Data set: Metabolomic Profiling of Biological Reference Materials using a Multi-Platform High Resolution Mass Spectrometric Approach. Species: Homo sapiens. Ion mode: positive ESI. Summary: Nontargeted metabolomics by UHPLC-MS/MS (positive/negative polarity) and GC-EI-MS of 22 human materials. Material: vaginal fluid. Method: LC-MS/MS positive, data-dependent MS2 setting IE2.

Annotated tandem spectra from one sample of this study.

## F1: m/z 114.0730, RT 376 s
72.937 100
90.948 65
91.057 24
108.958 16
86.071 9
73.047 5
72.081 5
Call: Unassigned.

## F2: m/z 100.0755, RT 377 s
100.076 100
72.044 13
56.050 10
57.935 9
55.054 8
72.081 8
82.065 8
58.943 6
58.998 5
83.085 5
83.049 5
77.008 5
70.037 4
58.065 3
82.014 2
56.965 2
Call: The ion is C5H10NO+. (p = 1.00).
Assigned peaks: 55.054 C4H7+ (loss of CH3NO); 56.050 C3H6N+ (loss of C2H4O); 58.065 C3H8N+ (loss of C2H2O); 72.044 C3H6NO+ (loss of C2H4); 72.081 C4H10N+ (loss of CO); 82.065 C5H8N+ (loss of H2O); 83.049 C5H7O+ (loss of NH3); 100.076 precursor

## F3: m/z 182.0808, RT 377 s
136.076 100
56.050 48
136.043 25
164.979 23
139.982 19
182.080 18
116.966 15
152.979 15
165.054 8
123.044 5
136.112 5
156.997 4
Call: Ion C9H12NO3+, likely [M+H]+ of C9H11NO3; structure open. (p = 0.90).
Assigned peaks: 56.050 C3H6N+; 123.044 C7H7O2+ (loss of C2H5NO); 136.076 C8H10NO+ (loss of CH2O2); 165.054 C9H9O3+ (loss of NH3); 182.080 precursor

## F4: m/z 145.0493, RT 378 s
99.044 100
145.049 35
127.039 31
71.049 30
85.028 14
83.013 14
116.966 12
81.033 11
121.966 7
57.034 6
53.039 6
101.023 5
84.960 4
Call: Level 3: related to the [M+H-H2O]+ ion of Monomethyl glutaric acid, COC(=O)CCCC(=O)O, with +O (+15.9949 Da). (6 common, 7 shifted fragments) Ion formula C6H9O4+. The formula is firmer than the structure.
Assigned peaks: 53.039 C4H5+ (loss of C2H4O4); 57.034 C3H5O+ (loss of C3H4O3); 71.049 C4H7O+ (loss of C2H2O3); 81.033 C5H5O+ (loss of CH2O2 + H2O); 85.028 C4H5O2+ (loss of C2H4O2); 99.044 C5H7O2+ (loss of CH2O2); 101.023 C4H5O3+ (loss of C2H4O); 127.039 C6H7O3+ (loss of H2O); 145.049 precursor

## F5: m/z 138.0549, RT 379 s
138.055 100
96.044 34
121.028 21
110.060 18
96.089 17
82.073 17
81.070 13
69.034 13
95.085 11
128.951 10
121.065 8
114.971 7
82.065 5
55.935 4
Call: The ion is C7H8NO2+. (p = 0.95).
Assigned peaks: 69.034 C4H5O+ (loss of C3H3NO); 82.065 C5H8N+ (loss of C2O2); 96.044 C5H6NO+ (loss of C2H2O); 110.060 C6H8NO+ (loss of CO); 121.028 C7H5O2+ (loss of NH3); 138.055 precursor

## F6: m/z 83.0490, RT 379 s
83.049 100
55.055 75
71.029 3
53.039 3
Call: The ion is C5H7O+. (p = 1.00).
Assigned peaks: 53.039 C4H5+ (loss of CH2O); 55.055 C4H7+ (loss of CO); 83.049 precursor

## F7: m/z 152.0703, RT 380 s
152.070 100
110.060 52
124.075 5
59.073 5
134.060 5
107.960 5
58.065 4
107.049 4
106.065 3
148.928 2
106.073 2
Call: The ion is C8H10NO2+. (p = 1.00).
Assigned peaks: 106.065 C7H8N+ (loss of CH2O2); 107.049 C7H7O+ (loss of CH3NO); 110.060 C6H8NO+ (loss of C2H2O); 124.075 C7H10NO+ (loss of CO); 134.060 C8H8NO+ (loss of H2O); 152.070 precursor

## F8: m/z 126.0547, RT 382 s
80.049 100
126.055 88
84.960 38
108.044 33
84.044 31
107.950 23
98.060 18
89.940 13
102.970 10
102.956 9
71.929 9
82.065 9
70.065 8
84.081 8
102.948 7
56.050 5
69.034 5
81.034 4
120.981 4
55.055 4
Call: The ion is C6H8NO2+. (p = 0.95).
Assigned peaks: 55.055 C4H7+ (loss of C2HNO2); 56.050 C3H6N+ (loss of C3H2O2); 69.034 C4H5O+ (loss of C2H3NO); 70.065 C4H8N+ (loss of C2O2); 80.049 C5H6N+ (loss of CH2O2); 81.034 C5H5O+ (loss of CH3NO); 82.065 C5H8N+ (loss of CO2); 84.044 C4H6NO+ (loss of C2H2O); 98.060 C5H8NO+ (loss of CO); 108.044 C6H6NO+ (loss of H2O); 126.055 precursor

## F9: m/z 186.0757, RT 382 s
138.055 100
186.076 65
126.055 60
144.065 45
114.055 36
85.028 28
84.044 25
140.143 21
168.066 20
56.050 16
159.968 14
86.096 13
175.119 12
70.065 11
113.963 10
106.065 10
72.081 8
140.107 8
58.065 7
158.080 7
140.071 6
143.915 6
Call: The ion is C8H12NO4+. (p = 1.00).
Assigned peaks: 56.050 C3H6N+; 58.065 C3H8N+; 70.065 C4H8N+; 72.081 C4H10N+; 84.044 C4H6NO+; 85.028 C4H5O2+; 86.096 C5H12N+ (loss of C3O4); 106.065 C7H8N+ (loss of CH4O4); 114.055 C5H8NO2+ (loss of C3H4O2); 126.055 C6H8NO2+ (loss of C2H4O2); 138.055 C7H8NO2+ (loss of CH4O2); 140.071 C7H10NO2+ (loss of CH2O2); 144.065 C6H10NO3+ (loss of C2H2O); 158.080 C7H12NO3+ (loss of CO); 168.066 C8H10NO3+ (loss of H2O); 186.076 precursor

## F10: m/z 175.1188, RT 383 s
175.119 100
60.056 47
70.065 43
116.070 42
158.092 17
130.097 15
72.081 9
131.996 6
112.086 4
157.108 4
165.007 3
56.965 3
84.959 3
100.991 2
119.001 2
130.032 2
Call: C6H14N4O2, seen as [M+H]+. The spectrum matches Arginine, N=C(N)NCCCC(N)C(=O)O (MSI level 2). Class: Carboxylic acids and derivatives.
Assigned peaks: 70.065 C4H8N+; 72.081 C4H10N+; 112.086 C5H10N3+ (loss of CH5NO2); 116.070 C5H10NO2+ (loss of CH5N3); 130.097 C5H12N3O+ (loss of CH3NO); 157.108 C6H13N4O+ (loss of H2O); 158.092 C6H12N3O2+ (loss of NH3); 175.119 precursor

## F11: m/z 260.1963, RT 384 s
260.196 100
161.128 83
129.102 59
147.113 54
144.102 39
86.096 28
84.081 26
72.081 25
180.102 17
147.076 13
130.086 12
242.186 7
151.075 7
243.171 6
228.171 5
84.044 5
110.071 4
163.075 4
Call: Ion C12H26N3O3+, likely [M+H]+ of C12H25N3O3; structure open. (p = 0.97).
Assigned peaks: 72.081 C4H10N+; 84.044 C4H6NO+; 84.081 C5H10N+; 86.096 C5H12N+; 110.071 C5H8N3+; 129.102 C6H13N2O+; 130.086 C6H12NO2+; 144.102 C7H14NO2+; 147.076 C5H11N2O3+; 147.113 C6H15N2O2+; 161.128 C7H17N2O2+ (loss of C5H9NO); 228.171 C11H22N3O2+ (loss of CH4O); 242.186 C12H24N3O2+ (loss of H2O); 243.171 C12H23N2O3+ (loss of NH3); 260.196 precursor

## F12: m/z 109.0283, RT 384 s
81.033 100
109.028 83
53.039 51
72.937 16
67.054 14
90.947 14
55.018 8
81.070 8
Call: The ion is C6H5O2+. (p = 1.00).
Assigned peaks: 53.039 C4H5+ (loss of C2O2); 55.018 C3H3O+ (loss of C3H2O); 81.033 C5H5O+ (loss of CO); 109.028 precursor
Possible structures (probability): 5-Hydroxymethyl-2-furancarboxaldehyde, O=Cc1ccc(CO)o1 as [M+H-H2O]+ (0.09); pyrylium-3-carbaldehyde, O=Cc1ccc[o+]c1 as [M]+ (0.04); 1,4-benzoquinone, O=C1C=CC(=O)C=C1 as [M+H]+ (0.04); 4-oxohexa-2,5-dienoic acid, C=CC(=O)C=CC(=O)O as [M+H-H2O]+ (0.04); none of these (0.79)

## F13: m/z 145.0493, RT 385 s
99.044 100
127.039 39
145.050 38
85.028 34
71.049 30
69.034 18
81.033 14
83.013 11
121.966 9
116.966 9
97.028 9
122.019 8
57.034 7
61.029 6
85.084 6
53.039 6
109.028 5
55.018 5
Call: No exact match. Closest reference: Monomethyl glutaric acid, COC(=O)CCCC(=O)O ([M+H-H2O]+ 129.0546), shifted by +15.9949 (+O). 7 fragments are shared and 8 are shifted. That gives C6H9O4+. Reads as an extra oxygen (hydroxylated or oxidized form). The link is tentative.
Assigned peaks: 53.039 C4H5+ (loss of C2H4O4); 55.018 C3H3O+ (loss of C3H6O3); 57.034 C3H5O+ (loss of C3H4O3); 61.029 C2H5O2+ (loss of C4H4O2); 69.034 C4H5O+ (loss of C2H4O3); 71.049 C4H7O+ (loss of C2H2O3); 81.033 C5H5O+ (loss of CH2O2 + H2O); 85.028 C4H5O2+ (loss of C2H4O2); 97.028 C5H5O2+ (loss of CH4O2); 99.044 C5H7O2+ (loss of CH2O2); 127.039 C6H7O3+ (loss of H2O); 145.050 precursor

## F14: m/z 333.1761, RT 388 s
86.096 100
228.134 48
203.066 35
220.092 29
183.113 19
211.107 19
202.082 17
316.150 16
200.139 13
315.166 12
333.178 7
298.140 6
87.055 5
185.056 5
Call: Ion C13H25N4O6+, likely [M+H]+ of C13H24N4O6; structure open. Class: Polypeptides. (p = 1.00).
Assigned peaks: 86.096 C5H12N+; 87.055 C3H7N2O+; 183.113 C9H15N2O2+; 185.056 C7H9N2O4+; 200.139 C9H18N3O2+; 202.082 C7H12N3O4+; 203.066 C7H11N2O5+; 211.107 C10H15N2O3+; 220.092 C7H14N3O5+; 228.134 C10H18N3O3+; 298.140 C13H20N3O5+ (loss of H2O + NH3); 315.166 C13H23N4O5+ (loss of H2O); 316.150 C13H22N3O6+ (loss of NH3); 333.178 precursor

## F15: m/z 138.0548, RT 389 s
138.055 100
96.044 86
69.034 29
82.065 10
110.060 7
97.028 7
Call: The ion is C7H8NO2+. May be an in-source fragment. (p = 1.00).
Assigned peaks: 69.034 C4H5O+ (loss of C3H3NO); 82.065 C5H8N+ (loss of C2O2); 96.044 C5H6NO+ (loss of C2H2O); 97.028 C5H5O2+ (loss of C2H3N); 110.060 C6H8NO+ (loss of CO); 138.055 precursor

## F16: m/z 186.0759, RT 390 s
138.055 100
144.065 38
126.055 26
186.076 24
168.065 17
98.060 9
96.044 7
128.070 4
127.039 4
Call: The ion is C8H12NO4+. Class: Organooxygen compounds. (p = 1.00).
Assigned peaks: 96.044 C5H6NO+ (loss of C3H6O3); 98.060 C5H8NO+ (loss of C3H4O3); 126.055 C6H8NO2+ (loss of C2H4O2); 127.039 C6H7O3+ (loss of C2H5NO); 128.070 C6H10NO2+ (loss of C2H2O2); 138.055 C7H8NO2+ (loss of CH4O2); 144.065 C6H10NO3+ (loss of C2H2O); 168.065 C8H10NO3+ (loss of H2O); 186.076 precursor

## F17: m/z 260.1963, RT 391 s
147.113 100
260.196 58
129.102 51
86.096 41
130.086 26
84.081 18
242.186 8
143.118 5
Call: The ion is C12H26N3O3+. Class: Carboxylic acids and derivatives. (p = 1.00).
Assigned peaks: 84.081 C5H10N+; 86.096 C5H12N+; 129.102 C6H13N2O+; 130.086 C6H12NO2+; 143.118 C7H15N2O+; 147.113 C6H15N2O2+; 242.186 C12H24N3O2+ (loss of H2O); 260.196 precursor

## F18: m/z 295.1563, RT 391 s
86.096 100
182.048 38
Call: No annotation.

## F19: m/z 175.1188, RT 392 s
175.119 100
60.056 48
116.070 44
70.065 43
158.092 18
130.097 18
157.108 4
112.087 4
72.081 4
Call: Neutral formula C6H14N4O2 ([M+H]+); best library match Arginine, SMILES N=C(N)NCCCC(N)C(=O)O. No standard was run, so an isomer is possible. Belongs to Carboxylic acids and derivatives.
Assigned peaks: 70.065 C4H8N+; 72.081 C4H10N+; 112.087 C5H10N3+ (loss of CH5NO2); 116.070 C5H10NO2+ (loss of CH5N3); 130.097 C5H12N3O+ (loss of CH3NO); 157.108 C6H13N4O+ (loss of H2O); 158.092 C6H12N3O2+ (loss of NH3); 175.119 precursor

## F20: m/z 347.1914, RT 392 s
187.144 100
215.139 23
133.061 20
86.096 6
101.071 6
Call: Ion C14H27N4O6+, likely [M+H]+ of C14H26N4O6; structure open. Class: Polypeptides. (p = 0.98).
Assigned peaks: 86.096 C5H12N+; 101.071 C4H9N2O+; 133.061 C4H9N2O3+; 187.144 C9H19N2O2+; 215.139 C10H19N2O3+
Possible structures for C14H26N4O6 [M+H]+ (probability): Thr-Leu-Asn, CC(C)CC(NC(=O)C(N)C(C)O)C(=O)NC(CC(N)=O)C(=O)O (0.12); Thr-Ile-Asn, CCC(C)C(NC(=O)C(N)C(C)O)C(=O)NC(CC(N)=O)C(=O)O (0.03); none of these (0.85)

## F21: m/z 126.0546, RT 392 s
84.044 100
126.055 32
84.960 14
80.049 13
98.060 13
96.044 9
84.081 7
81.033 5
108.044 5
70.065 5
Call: The ion is C6H8NO2+. May be an in-source fragment. (p = 0.95) May be an in-source fragment of F16.
Assigned peaks: 70.065 C4H8N+ (loss of C2O2); 80.049 C5H6N+ (loss of CH2O2); 81.033 C5H5O+ (loss of CH3NO); 84.044 C4H6NO+ (loss of C2H2O); 96.044 C5H6NO+ (loss of CH2O); 98.060 C5H8NO+ (loss of CO); 108.044 C6H6NO+ (loss of H2O); 126.055 precursor

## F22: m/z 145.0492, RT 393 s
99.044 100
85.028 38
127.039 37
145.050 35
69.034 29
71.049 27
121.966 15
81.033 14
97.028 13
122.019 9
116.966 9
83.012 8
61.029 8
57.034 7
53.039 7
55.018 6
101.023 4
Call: Level 3: related to the [M+H-H2O]+ ion of Monomethyl glutaric acid, COC(=O)CCCC(=O)O, with +O (+15.9949 Da). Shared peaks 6, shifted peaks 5. Ion formula C6H9O4+. Most simply an extra oxygen (hydroxylated or oxidized form), position undetermined. The scaffold is a hypothesis.
Assigned peaks: 53.039 C4H5+ (loss of C2H4O4); 55.018 C3H3O+ (loss of C3H6O3); 57.034 C3H5O+ (loss of C3H4O3); 61.029 C2H5O2+ (loss of C4H4O2); 69.034 C4H5O+ (loss of C2H4O3); 71.049 C4H7O+ (loss of C2H2O3); 81.033 C5H5O+ (loss of CH2O2 + H2O); 85.028 C4H5O2+ (loss of C2H4O2); 97.028 C5H5O2+ (loss of CH4O2); 99.044 C5H7O2+ (loss of CH2O2); 101.023 C4H5O3+ (loss of C2H4O); 127.039 C6H7O3+ (loss of H2O); 145.050 precursor
